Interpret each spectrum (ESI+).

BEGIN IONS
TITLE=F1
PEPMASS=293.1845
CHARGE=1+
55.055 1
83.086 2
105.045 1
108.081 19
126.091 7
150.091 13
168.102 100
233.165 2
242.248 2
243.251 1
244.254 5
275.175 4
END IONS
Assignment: Ion formula C16H25N2O3+; adduct and structure open. Confidence 0.98. It comes off at 5.4 min.
Peaks:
- 108.081: C7H10N+
- 126.091: C7H12NO+
- 150.091: C9H12NO+
- 168.102: C9H14NO2+

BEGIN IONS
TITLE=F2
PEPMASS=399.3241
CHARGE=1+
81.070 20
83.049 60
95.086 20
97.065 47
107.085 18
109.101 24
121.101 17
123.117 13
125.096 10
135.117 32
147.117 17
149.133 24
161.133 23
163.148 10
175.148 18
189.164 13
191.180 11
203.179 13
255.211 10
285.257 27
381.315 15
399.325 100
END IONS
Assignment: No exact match. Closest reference: 24(S)-hydroxycholesterol, CC(C)C(O)CCC(C)C1CCC2C3CC=C4CC(O)CCC4(C)C3CCC12C ([M+H-H2O]+ 385.3465), shifted by +13.9793 (+O -H2). Ion formula C27H43O2+. Most simply CH2 oxidized to a carbonyl, position undetermined. The scaffold is a hypothesis. It comes off at 5.5 min.
Peaks:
- 81.070: C6H9+
- 83.049: C5H7O+
- 95.086: C7H11+
- 97.065: C6H9O+
- 107.085: C8H11+
- 109.101: C8H13+
- 121.101: C9H13+
- 123.117: C9H15+
- 125.096: C8H13O+
- 135.117: C10H15+
- 147.117: C11H15+
- 149.133: C11H17+
- 161.133: C12H17+
- 163.148: C12H19+
- 175.148: C13H19+
- 189.164: C14H21+
- 191.180: C14H23+
- 203.179: C15H23+
- 255.211: C19H27+
- 285.257: C21H33+
- 381.315: C27H41O+
- 399.325: C27H43O2+ precursor

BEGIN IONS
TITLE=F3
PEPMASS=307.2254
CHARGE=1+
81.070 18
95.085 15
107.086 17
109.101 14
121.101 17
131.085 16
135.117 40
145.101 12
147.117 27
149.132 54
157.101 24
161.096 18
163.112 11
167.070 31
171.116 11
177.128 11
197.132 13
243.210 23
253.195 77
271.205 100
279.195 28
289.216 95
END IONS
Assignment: C19H31O3+; most likely C19H30O3 as [M+H]+. No structure assigned. Confidence 0.89. It comes off at 5.5 min.
Peaks:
- 81.070: C6H9+
- 95.085: C7H11+
- 107.086: C8H11+
- 109.101: C8H13+
- 121.101: C9H13+
- 131.085: C10H11+
- 135.117: C10H15+
- 145.101: C11H13+
- 147.117: C11H15+
- 149.132: C11H17+
- 157.101: C12H13+
- 161.096: C11H13O+
- 163.112: C11H15O+
- 167.070: C9H11O3+
- 177.128: C12H17O+
- 243.210: C18H27+
- 253.195: C19H25+
- 271.205: C19H27O+
- 279.195: C17H27O3+
- 289.216: C19H29O2+

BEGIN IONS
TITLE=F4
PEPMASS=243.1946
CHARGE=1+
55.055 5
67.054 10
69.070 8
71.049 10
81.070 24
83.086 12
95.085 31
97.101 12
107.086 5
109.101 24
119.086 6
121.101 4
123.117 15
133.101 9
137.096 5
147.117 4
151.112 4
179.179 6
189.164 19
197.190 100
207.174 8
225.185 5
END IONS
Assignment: C14H27O3+; most likely C14H26O3 as [M+H]+. No structure assigned. Confidence 0.89. It comes off at 5.6 min.
Peaks:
- 55.055: C4H7+
- 67.054: C5H7+
- 69.070: C5H9+
- 71.049: C4H7O+
- 81.070: C6H9+
- 83.086: C6H11+
- 95.085: C7H11+
- 97.101: C7H13+
- 107.086: C8H11+
- 109.101: C8H13+
- 119.086: C9H11+
- 121.101: C9H13+
- 123.117: C9H15+
- 133.101: C10H13+
- 147.117: C11H15+
- 179.179: C13H23+
- 189.164: C14H21+
- 197.190: C13H25O+
- 207.174: C14H23O+
- 225.185: C14H25O2+

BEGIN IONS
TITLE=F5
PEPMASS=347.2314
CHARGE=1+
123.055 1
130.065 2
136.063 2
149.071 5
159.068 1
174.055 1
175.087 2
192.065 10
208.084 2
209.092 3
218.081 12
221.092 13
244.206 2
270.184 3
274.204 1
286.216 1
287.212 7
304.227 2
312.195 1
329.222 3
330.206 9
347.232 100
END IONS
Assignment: C20H31N2O3+; most likely C20H30N2O3 as [M+H]+. No structure assigned. Confidence 0.88. It comes off at 5.6 min.
Peaks:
- 123.055: C6H7N2O+
- 130.065: C9H8N+
- 136.063: C7H8N2O+•
- 149.071: C8H9N2O+
- 174.055: C10H8NO2+
- 175.087: C10H11N2O+
- 192.065: C10H10NO3+
- 208.084: C10H12N2O3+•
- 209.092: C10H13N2O3+
- 218.081: C12H12NO3+
- 221.092: C11H13N2O3+
- 244.206: C17H26N+
- 270.184: C18H24NO+
- 286.216: C19H28NO+
- 287.212: C18H27N2O+
- 304.227: C19H30NO2+
- 312.195: C20H26NO2+
- 329.222: C20H29N2O2+
- 330.206: C20H28NO3+
- 347.232: C20H31N2O3+ precursor

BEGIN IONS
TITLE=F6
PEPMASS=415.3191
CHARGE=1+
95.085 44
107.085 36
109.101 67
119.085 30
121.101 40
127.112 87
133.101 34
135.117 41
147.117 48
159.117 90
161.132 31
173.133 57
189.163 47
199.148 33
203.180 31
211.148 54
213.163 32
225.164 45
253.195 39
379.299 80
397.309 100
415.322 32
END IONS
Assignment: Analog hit: 9-acetyl-17-hydroxy-10,14-dimethyl-20-oxahexacyclo[11.9.0.0<2,10>.0<4,9>.0<14, 19>.0<19,21>]docosane | CC(=O)C12CCCCC1CC1C3CC4OC45CC(O)CCC5(C)C3CCC12C | [M+H]+ | delta +28.0313 | +C2H4. Ion C27H43O3+, neutral C27H42O3. The link is tentative. It comes off at 5.3 min.
Peaks:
- 95.085: C7H11+
- 107.085: C8H11+
- 109.101: C8H13+
- 119.085: C9H11+
- 121.101: C9H13+
- 133.101: C10H13+
- 135.117: C10H15+
- 147.117: C11H15+
- 159.117: C12H15+
- 161.132: C12H17+
- 173.133: C13H17+
- 189.163: C14H21+
- 199.148: C15H19+
- 203.180: C15H23+
- 211.148: C16H19+
- 213.163: C16H21+
- 225.164: C17H21+
- 253.195: C19H25+
- 379.299: C27H39O+
- 397.309: C27H41O2+
- 415.322: C27H43O3+ precursor

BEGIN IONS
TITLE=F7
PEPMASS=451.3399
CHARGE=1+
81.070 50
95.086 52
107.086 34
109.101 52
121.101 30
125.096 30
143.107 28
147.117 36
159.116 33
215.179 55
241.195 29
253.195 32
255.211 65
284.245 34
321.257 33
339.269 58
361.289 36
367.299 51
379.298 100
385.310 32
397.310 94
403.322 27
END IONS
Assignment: Ion formula C27H47O5+; adduct and structure open. Class: Steroids and steroid derivatives. Confidence 1.00. It comes off at 5.6 min.
Peaks:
- 81.070: C6H9+
- 95.086: C7H11+
- 107.086: C8H11+
- 109.101: C8H13+
- 121.101: C9H13+
- 125.096: C8H13O+
- 143.107: C8H15O2+
- 147.117: C11H15+
- 159.116: C12H15+
- 215.179: C16H23+
- 241.195: C18H25+
- 321.257: C24H33+
- 339.269: C24H35O+
- 361.289: C27H37+
- 367.299: C26H39O+
- 379.298: C27H39O+
- 385.310: C26H41O2+
- 397.310: C27H41O2+

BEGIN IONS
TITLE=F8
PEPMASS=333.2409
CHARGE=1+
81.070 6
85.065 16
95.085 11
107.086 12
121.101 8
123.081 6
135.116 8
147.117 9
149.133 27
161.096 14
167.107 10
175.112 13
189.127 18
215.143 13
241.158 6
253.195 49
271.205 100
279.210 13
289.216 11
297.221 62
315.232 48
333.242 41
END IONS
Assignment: C21H33O3+; most likely C21H32O3 as [M+H]+. No structure assigned. Confidence 0.72. It comes off at 5.3 min.
Possible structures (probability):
- 0.13 Alfaxalone, CC(=O)C1CCC2C3CCC4CC(O)CCC4(C)C3C(=O)CC12C as [M+H]+
- 0.13 Pregnanetriolone, CC(O)C1(O)CCC2C3CCC4CC(O)CCC4(C)C3C(=O)CC21C as [M+H-H2O]+
- 0.09 CC1OC2C(=O)C3C(CCC4CC(O)CCC43C)C3CCC1C23C as [M+H]+
- 0.04 CC(=O)C1CCC2C3CCC4CCC(O)CC4(C)C3C(=O)CC12C as [M+H]+
- 0.61 something else
Peaks:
- 81.070: C6H9+
- 85.065: C5H9O+
- 95.085: C7H11+
- 107.086: C8H11+
- 121.101: C9H13+
- 123.081: C8H11O+
- 135.116: C10H15+
- 147.117: C11H15+
- 149.133: C11H17+
- 161.096: C11H13O+
- 167.107: C10H15O2+
- 175.112: C12H15O+
- 189.127: C13H17O+
- 215.143: C15H19O+
- 253.195: C19H25+
- 271.205: C19H27O+
- 279.210: C21H27+
- 289.216: C19H29O2+
- 297.221: C21H29O+
- 315.232: C21H31O2+
- 333.242: C21H33O3+ precursor

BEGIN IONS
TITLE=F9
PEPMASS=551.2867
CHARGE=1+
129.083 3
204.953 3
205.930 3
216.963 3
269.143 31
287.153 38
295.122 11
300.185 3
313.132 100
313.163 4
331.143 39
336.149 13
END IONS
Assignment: Unknown. It comes off at 5.5 min.

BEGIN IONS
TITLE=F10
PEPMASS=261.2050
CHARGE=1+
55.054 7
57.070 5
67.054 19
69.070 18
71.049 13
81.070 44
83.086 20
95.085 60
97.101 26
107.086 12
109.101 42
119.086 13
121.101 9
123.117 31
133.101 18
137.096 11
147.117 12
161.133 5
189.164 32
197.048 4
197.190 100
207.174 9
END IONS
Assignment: C14H29O4+; most likely C14H28O4 as [M+H]+. No structure assigned. Confidence 0.99. It comes off at 5.5 min.
Possible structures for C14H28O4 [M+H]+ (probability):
- 0.43 2,14-dihydroxytetradecanoic acid, O=C(O)C(O)CCCCCCCCCCCCO
- 0.57 something else
Peaks:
- 55.054: C4H7+
- 57.070: C4H9+
- 67.054: C5H7+
- 69.070: C5H9+
- 71.049: C4H7O+
- 81.070: C6H9+
- 83.086: C6H11+
- 95.085: C7H11+
- 97.101: C7H13+
- 107.086: C8H11+
- 109.101: C8H13+
- 119.086: C9H11+
- 121.101: C9H13+
- 123.117: C9H15+
- 133.101: C10H13+
- 137.096: C9H13O+
- 147.117: C11H15+
- 161.133: C12H17+
- 189.164: C14H21+
- 197.190: C13H25O+
- 207.174: C14H23O+

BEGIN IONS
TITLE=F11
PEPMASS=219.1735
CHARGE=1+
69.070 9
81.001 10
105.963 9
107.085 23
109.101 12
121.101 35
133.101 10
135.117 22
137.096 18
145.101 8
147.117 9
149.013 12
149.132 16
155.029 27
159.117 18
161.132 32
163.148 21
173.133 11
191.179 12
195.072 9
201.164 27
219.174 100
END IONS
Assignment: Ion formula C15H23O+; adduct and structure open. Confidence 1.00. It comes off at 5.2 min.
Peaks:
- 69.070: C5H9+
- 107.085: C8H11+
- 109.101: C8H13+
- 121.101: C9H13+
- 133.101: C10H13+
- 135.117: C10H15+
- 137.096: C9H13O+
- 145.101: C11H13+
- 147.117: C11H15+
- 149.132: C11H17+
- 159.117: C12H15+
- 161.132: C12H17+
- 163.148: C12H19+
- 173.133: C13H17+
- 191.179: C14H23+
- 201.164: C15H21+
- 219.174: C15H23O+ precursor

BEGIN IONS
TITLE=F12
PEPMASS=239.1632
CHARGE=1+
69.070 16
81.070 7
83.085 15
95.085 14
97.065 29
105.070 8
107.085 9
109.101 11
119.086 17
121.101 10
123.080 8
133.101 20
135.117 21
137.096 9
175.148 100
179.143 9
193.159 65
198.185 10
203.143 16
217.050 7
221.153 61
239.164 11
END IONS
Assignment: C14H23O3+; most likely C14H22O3 as [M+H]+. No structure assigned. Confidence 0.72. It comes off at 5.5 min.
Peaks:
- 69.070: C5H9+
- 81.070: C6H9+
- 83.085: C6H11+
- 95.085: C7H11+
- 97.065: C6H9O+
- 105.070: C8H9+
- 107.085: C8H11+
- 109.101: C8H13+
- 119.086: C9H11+
- 121.101: C9H13+
- 123.080: C8H11O+
- 133.101: C10H13+
- 135.117: C10H15+
- 137.096: C9H13O+
- 175.148: C13H19+
- 179.143: C12H19O+
- 193.159: C13H21O+
- 203.143: C14H19O+
- 221.153: C14H21O2+
- 239.164: C14H23O3+ precursor

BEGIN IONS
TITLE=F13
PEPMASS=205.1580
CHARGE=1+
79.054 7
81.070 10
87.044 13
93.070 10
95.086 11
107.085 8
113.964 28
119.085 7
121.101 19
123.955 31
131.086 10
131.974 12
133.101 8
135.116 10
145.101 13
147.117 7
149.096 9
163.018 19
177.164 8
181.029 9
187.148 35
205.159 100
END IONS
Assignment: Ion formula C14H21O+; adduct and structure open. Confidence 0.99. It comes off at 5.2 min.
Peaks:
- 79.054: C6H7+
- 81.070: C6H9+
- 93.070: C7H9+
- 95.086: C7H11+
- 107.085: C8H11+
- 119.085: C9H11+
- 121.101: C9H13+
- 131.086: C10H11+
- 133.101: C10H13+
- 135.116: C10H15+
- 145.101: C11H13+
- 147.117: C11H15+
- 149.096: C10H13O+
- 177.164: C13H21+
- 187.148: C14H19+
- 205.159: C14H21O+ precursor

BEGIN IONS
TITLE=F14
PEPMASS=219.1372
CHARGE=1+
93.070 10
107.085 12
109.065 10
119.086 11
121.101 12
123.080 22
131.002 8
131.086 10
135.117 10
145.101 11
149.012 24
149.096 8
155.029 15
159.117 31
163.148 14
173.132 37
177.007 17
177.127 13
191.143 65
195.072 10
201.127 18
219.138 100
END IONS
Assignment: Ion formula C14H19O2+; adduct and structure open. Confidence 1.00. It comes off at 5.3 min.
Peaks:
- 93.070: C7H9+
- 107.085: C8H11+
- 109.065: C7H9O+
- 119.086: C9H11+
- 121.101: C9H13+
- 123.080: C8H11O+
- 131.086: C10H11+
- 135.117: C10H15+
- 145.101: C11H13+
- 149.096: C10H13O+
- 159.117: C12H15+
- 163.148: C12H19+
- 173.132: C13H17+
- 177.127: C12H17O+
- 191.143: C13H19O+
- 201.127: C14H17O+
- 219.138: C14H19O2+ precursor

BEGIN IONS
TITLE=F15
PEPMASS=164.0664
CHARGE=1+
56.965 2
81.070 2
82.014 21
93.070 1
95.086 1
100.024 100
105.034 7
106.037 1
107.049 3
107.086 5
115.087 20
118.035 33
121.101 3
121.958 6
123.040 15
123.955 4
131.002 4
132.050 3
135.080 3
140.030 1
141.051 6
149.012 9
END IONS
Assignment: Unassigned. It comes off at 5.4 min.

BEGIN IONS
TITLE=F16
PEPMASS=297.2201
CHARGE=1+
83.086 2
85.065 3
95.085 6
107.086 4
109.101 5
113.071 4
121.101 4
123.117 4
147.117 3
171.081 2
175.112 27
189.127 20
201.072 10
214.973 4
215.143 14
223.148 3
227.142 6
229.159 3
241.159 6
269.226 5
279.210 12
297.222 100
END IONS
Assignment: Ion formula C21H29O+; adduct and structure open. Confidence 0.99. It comes off at 5.3 min.
Peaks:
- 83.086: C6H11+
- 85.065: C5H9O+
- 95.085: C7H11+
- 107.086: C8H11+
- 109.101: C8H13+
- 121.101: C9H13+
- 123.117: C9H15+
- 147.117: C11H15+
- 171.081: C12H11O+
- 175.112: C12H15O+
- 189.127: C13H17O+
- 215.143: C15H19O+
- 223.148: C17H19+
- 227.142: C16H19O+
- 229.159: C16H21O+
- 241.159: C17H21O+
- 269.226: C20H29+
- 279.210: C21H27+
- 297.222: C21H29O+ precursor

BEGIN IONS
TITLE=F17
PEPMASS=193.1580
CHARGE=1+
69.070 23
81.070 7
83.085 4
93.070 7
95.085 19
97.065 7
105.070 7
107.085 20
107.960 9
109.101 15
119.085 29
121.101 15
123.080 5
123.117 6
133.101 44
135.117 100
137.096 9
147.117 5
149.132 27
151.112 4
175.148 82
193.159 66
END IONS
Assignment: Ion formula C13H21O+; adduct and structure open. Class: Prenol lipids. Confidence 1.00. It comes off at 5.5 min.
Peaks:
- 69.070: C5H9+
- 81.070: C6H9+
- 93.070: C7H9+
- 95.085: C7H11+
- 97.065: C6H9O+
- 105.070: C8H9+
- 107.085: C8H11+
- 109.101: C8H13+
- 119.085: C9H11+
- 121.101: C9H13+
- 123.080: C8H11O+
- 123.117: C9H15+
- 133.101: C10H13+
- 135.117: C10H15+
- 137.096: C9H13O+
- 147.117: C11H15+
- 149.132: C11H17+
- 175.148: C13H19+
- 193.159: C13H21O+ precursor

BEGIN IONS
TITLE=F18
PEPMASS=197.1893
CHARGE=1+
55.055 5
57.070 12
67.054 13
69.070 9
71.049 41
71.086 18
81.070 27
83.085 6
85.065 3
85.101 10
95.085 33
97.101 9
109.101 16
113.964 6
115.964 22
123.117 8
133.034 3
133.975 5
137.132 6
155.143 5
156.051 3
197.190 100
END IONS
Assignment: Ion formula C13H25O+; adduct and structure open. May be an in-source fragment. Confidence 1.00. It comes off at 5.5 min.
Peaks:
- 55.055: C4H7+
- 57.070: C4H9+
- 67.054: C5H7+
- 69.070: C5H9+
- 71.049: C4H7O+
- 71.086: C5H11+
- 81.070: C6H9+
- 83.085: C6H11+
- 85.065: C5H9O+
- 85.101: C6H13+
- 95.085: C7H11+
- 97.101: C7H13+
- 109.101: C8H13+
- 123.117: C9H15+
- 137.132: C10H17+
- 155.143: C10H19O+
- 197.190: C13H25O+ precursor

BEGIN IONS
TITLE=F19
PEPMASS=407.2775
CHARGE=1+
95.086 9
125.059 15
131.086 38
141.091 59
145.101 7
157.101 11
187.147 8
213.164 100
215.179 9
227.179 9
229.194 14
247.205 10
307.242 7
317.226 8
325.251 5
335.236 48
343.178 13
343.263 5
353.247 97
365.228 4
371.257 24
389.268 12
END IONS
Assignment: Ion formula C24H39O5+; adduct and structure open. Class: Steroids and steroid derivatives. Confidence 1.00. It comes off at 5.6 min.
Peaks:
- 95.086: C7H11+
- 125.059: C7H9O2+
- 131.086: C10H11+
- 141.091: C8H13O2+
- 145.101: C11H13+
- 157.101: C12H13+
- 187.147: C14H19+
- 213.164: C16H21+
- 215.179: C16H23+
- 227.179: C17H23+
- 247.205: C17H27O+
- 307.242: C23H31+
- 317.226: C24H29+
- 335.236: C24H31O+
- 343.263: C23H35O2+
- 353.247: C24H33O2+
- 371.257: C24H35O3+
- 389.268: C24H37O4+

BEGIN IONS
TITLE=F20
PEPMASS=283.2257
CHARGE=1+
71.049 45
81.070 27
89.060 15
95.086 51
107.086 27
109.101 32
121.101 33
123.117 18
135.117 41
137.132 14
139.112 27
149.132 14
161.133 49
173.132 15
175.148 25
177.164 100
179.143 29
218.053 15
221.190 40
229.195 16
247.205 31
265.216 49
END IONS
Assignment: Ion formula C17H31O3+; adduct and structure open. Confidence 0.94. It comes off at 5.5 min.
Peaks:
- 71.049: C4H7O+
- 81.070: C6H9+
- 95.086: C7H11+
- 107.086: C8H11+
- 109.101: C8H13+
- 121.101: C9H13+
- 123.117: C9H15+
- 135.117: C10H15+
- 137.132: C10H17+
- 139.112: C9H15O+
- 149.132: C11H17+
- 177.164: C13H21+
- 179.143: C12H19O+
- 221.190: C15H25O+
- 229.195: C17H25+
- 247.205: C17H27O+
- 265.216: C17H29O2+

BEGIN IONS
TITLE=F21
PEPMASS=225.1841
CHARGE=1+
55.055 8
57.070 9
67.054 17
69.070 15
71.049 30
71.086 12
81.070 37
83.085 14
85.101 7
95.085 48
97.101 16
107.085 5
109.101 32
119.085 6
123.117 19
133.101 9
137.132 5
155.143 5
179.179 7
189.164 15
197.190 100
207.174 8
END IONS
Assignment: Ion formula C14H25O2+; adduct and structure open. Class: Fatty Acyls. Confidence 1.00. It comes off at 5.5 min.
Peaks:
- 55.055: C4H7+
- 57.070: C4H9+
- 67.054: C5H7+
- 69.070: C5H9+
- 71.049: C4H7O+
- 71.086: C5H11+
- 81.070: C6H9+
- 83.085: C6H11+
- 85.101: C6H13+
- 95.085: C7H11+
- 97.101: C7H13+
- 107.085: C8H11+
- 109.101: C8H13+
- 119.085: C9H11+
- 123.117: C9H15+
- 137.132: C10H17+
- 155.143: C10H19O+
- 179.179: C13H23+
- 189.164: C14H21+
- 197.190: C13H25O+
- 207.174: C14H23O+

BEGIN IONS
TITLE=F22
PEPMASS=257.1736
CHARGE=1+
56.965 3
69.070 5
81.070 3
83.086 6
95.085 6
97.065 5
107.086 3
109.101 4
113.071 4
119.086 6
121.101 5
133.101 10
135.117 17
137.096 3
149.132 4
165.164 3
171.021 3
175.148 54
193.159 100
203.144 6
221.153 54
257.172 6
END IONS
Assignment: Ion formula C14H25O4+; adduct and structure open. Class: Fatty Acyls. Confidence 1.00. It comes off at 5.3 min.
Peaks:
- 69.070: C5H9+
- 83.086: C6H11+
- 95.085: C7H11+
- 97.065: C6H9O+
- 109.101: C8H13+
- 119.086: C9H11+
- 121.101: C9H13+
- 133.101: C10H13+
- 135.117: C10H15+
- 149.132: C11H17+
- 175.148: C13H19+
- 193.159: C13H21O+
- 203.144: C14H19O+
- 221.153: C14H21O2+
- 257.172: C14H25O4+ precursor

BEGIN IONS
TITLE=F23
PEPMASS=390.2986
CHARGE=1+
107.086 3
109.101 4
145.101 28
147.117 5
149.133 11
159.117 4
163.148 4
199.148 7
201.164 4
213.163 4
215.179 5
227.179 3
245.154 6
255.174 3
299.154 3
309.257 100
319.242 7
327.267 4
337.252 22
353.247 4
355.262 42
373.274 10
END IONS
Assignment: Ion formula C24H40NO3+; adduct and structure open. Class: Steroids and steroid derivatives. Confidence 0.98. It comes off at 5.5 min.
Possible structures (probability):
- 0.07 CC(CCC(=O)O)C1CCC2C3=CCC4CCCCC4(C)C3CC(=O)C21C as [M+NH4]+ (in silico)
- 0.03 CC(CCC(=O)O)C1CCC2C3CCC4CC(N)CCC4(C)C3CC(=O)C12C as [M+H]+ (in silico)
- 0.90 something else
Peaks:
- 145.101: C11H13+
- 147.117: C11H15+
- 149.133: C11H17+
- 199.148: C15H19+
- 201.164: C15H21+
- 215.179: C16H23+
- 245.154: C16H21O2+
- 309.257: C23H33+
- 319.242: C24H31+
- 337.252: C24H33O+
- 355.262: C24H35O2+
- 373.274: C24H37O3+

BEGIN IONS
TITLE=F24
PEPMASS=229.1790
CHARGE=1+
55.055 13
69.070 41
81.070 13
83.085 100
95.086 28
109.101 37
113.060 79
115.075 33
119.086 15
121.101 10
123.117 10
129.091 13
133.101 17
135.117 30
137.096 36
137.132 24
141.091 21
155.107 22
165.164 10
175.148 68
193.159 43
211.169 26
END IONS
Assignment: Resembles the [M+H]+ spectrum of 12-Hydroxy lauric acid (O=C(O)CCCCCCCCCCCO, m/z 217.1798); the precursor differs by +C. That gives C13H24O3 ([M+H]+). The formula is firmer than the structure. It comes off at 5.6 min.
Peaks:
- 55.055: C4H7+
- 69.070: C5H9+
- 81.070: C6H9+
- 83.085: C6H11+
- 95.086: C7H11+
- 109.101: C8H13+
- 113.060: C6H9O2+
- 115.075: C6H11O2+
- 119.086: C9H11+
- 121.101: C9H13+
- 123.117: C9H15+
- 129.091: C7H13O2+
- 133.101: C10H13+
- 135.117: C10H15+
- 141.091: C8H13O2+
- 175.148: C13H19+
- 193.159: C13H21O+
- 211.169: C13H23O2+

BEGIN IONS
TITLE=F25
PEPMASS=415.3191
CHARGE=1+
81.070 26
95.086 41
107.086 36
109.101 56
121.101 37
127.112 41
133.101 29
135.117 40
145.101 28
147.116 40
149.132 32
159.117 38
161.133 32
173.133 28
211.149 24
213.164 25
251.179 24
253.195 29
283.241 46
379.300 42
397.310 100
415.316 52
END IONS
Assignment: No confident match or formula. It comes off at 5.2 min.

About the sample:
Source: Felis chaus
Mass spectrometer: Q Exactive
Study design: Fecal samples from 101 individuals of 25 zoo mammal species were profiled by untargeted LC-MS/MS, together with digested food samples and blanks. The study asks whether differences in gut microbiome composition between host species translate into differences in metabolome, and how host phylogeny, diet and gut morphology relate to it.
Extract: 50% methanol
Material: feces
Method: LC-MS/MS, Q Exactive, DDA
Dataset: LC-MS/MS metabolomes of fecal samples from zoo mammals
